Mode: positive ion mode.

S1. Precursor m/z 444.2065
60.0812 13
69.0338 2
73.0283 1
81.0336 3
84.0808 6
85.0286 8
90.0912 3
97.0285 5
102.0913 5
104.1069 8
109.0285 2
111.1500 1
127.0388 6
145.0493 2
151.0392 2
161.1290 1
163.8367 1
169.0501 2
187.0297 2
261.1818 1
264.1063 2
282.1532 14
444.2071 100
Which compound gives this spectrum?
The ion is C17H34NO12+. Confidence 0.95. RT 0.3 min.

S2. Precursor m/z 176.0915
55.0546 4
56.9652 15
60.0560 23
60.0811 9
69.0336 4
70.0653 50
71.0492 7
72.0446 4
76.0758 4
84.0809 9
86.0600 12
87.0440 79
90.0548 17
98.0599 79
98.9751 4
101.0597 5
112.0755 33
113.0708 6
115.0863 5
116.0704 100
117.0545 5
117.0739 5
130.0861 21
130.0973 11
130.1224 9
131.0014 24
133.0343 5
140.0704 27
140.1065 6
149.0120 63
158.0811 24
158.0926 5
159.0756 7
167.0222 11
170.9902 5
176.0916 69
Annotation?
C7H14NO4+; most likely C7H13NO4 as [M+H]+. No structure assigned. Confidence 0.99. RT 0.3 min.
Structure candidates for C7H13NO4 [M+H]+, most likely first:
  Spermidic acid, O=C(O)CCCNCCC(=O)O 41%
  CC(CC(=O)O)NC(C)C(=O)O 3%
  something else 56%

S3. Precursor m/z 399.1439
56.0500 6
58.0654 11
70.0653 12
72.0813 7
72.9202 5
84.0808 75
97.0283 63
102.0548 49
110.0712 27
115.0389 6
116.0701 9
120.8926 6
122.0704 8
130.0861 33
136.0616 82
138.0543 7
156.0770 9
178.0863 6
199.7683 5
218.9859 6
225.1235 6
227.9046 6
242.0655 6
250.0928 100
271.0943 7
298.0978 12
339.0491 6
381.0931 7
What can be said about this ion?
[M]+ of C15H23N6O5S: S-adenosyl-L-methionine, C[S+](CCC(N)C(=O)O)CC1OC(n2cnc3c(N)ncnc32)C(O)C1O, or an isomer much like it. Likely class: 5'-deoxyribonucleosides. Confidence 0.96. RT 0.3 min.
Structure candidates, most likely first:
  S-adenosyl-L-methionine, C[S+](CCC(N)C(=O)O)CC1OC(n2cnc3c(N)ncnc32)C(O)C1O as [M]+ 43%
  CC(C(N)C(=O)[O-])[S+](C)CC1OC(n2cnc3c(N)ncnc32)C(O)C1O as [M]+ 4%
  something else 53%

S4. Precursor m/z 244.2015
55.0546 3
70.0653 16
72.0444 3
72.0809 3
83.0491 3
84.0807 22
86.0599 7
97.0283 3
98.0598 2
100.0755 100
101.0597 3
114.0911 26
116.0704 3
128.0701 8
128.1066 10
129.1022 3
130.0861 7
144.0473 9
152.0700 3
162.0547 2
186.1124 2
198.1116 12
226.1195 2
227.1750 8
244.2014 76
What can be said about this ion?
C12H26N3O2+; most likely C12H25N3O2 as [M+H]+. No structure assigned. Confidence 0.70. RT 0.4 min.

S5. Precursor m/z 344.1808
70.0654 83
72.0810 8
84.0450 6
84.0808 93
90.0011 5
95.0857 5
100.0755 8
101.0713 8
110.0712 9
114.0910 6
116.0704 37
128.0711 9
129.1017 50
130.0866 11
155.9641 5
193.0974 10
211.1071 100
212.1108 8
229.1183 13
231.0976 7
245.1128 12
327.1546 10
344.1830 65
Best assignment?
C15H26N3O6+; most likely C15H25N3O6 as [M+H]+. No structure assigned. Confidence 0.72. RT 0.4 min.

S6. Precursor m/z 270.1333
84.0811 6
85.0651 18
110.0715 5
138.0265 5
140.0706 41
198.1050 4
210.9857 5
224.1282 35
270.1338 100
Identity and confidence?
Best ion formula, uncertain: C13H20NO5+. Confidence 0.82. RT 0.7 min.

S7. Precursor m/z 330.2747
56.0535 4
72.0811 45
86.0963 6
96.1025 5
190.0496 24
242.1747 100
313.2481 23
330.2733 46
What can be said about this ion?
C17H36N3O3+; most likely C17H35N3O3 as [M+H]+. No structure assigned. Confidence 0.95. RT 2.2 min.
Structure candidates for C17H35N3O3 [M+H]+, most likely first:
  NCCCCNCCCNC(=O)CCCCCCCCC(=O)O (in silico) 14%
  NCCCNCCCCNC(=O)CCCCCCCCC(=O)O (in silico) 7%
  something else 79%

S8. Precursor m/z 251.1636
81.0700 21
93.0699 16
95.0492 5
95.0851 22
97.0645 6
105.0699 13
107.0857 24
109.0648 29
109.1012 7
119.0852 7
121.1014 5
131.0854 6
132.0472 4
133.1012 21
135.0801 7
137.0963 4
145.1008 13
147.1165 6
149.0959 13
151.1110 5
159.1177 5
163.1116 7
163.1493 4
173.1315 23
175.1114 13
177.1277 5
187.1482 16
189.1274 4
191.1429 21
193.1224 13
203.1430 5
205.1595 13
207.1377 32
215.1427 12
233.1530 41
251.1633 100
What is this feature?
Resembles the [M+H-H2O]+ spectrum of artemisinin (CC1CCC2C(C)C(=O)OC3OC4(C)CCC1C32OO4, m/z 265.1434); the precursor differs by +H2 -O. Ion formula C15H23O3+. Treat the relationship as a lead only. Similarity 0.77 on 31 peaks. RT 2.4 min.

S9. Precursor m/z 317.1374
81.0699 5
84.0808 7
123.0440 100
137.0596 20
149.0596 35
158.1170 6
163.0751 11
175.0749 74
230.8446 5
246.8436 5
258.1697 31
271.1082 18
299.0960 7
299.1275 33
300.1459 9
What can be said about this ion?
The ion is C18H21O5+. Confidence 1.00. RT 2.5 min.

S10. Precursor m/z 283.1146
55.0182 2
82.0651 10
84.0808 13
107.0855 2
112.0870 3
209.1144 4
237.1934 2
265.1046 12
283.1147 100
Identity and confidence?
Formula only (level 4): C10H14N6O4, [M+H]+. RT 3.1 min.

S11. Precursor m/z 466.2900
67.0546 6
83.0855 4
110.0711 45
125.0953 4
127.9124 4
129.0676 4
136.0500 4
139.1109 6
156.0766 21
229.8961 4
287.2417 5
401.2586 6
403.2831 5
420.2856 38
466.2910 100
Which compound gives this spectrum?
C24H40N3O6+ fits the precursor and fragments; [M+H]+ of C24H39N3O6. Structure not assigned. RT 3.9 min.

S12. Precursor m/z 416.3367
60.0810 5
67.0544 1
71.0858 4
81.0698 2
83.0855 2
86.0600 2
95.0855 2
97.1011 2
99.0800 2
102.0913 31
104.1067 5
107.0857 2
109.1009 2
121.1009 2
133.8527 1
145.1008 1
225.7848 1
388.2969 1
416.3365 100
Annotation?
Best ion formula, uncertain: C23H46NO5+. Confidence 0.85. RT 4.0 min.

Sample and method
Organism or sample type: Mus musculus
MS platform: Q Exactive
Sample: sleep: ad libitum; strain: C57BL/6N; material: stool; method: C18 reverse phase, positive mode, Q Exactive; extract: methanol-water (1:1); time: pre sleep deprivation; latitude and longitude as deposited: 42.06 N, 87.67 W; treatment: MV
Study: ONR Primary - Stool
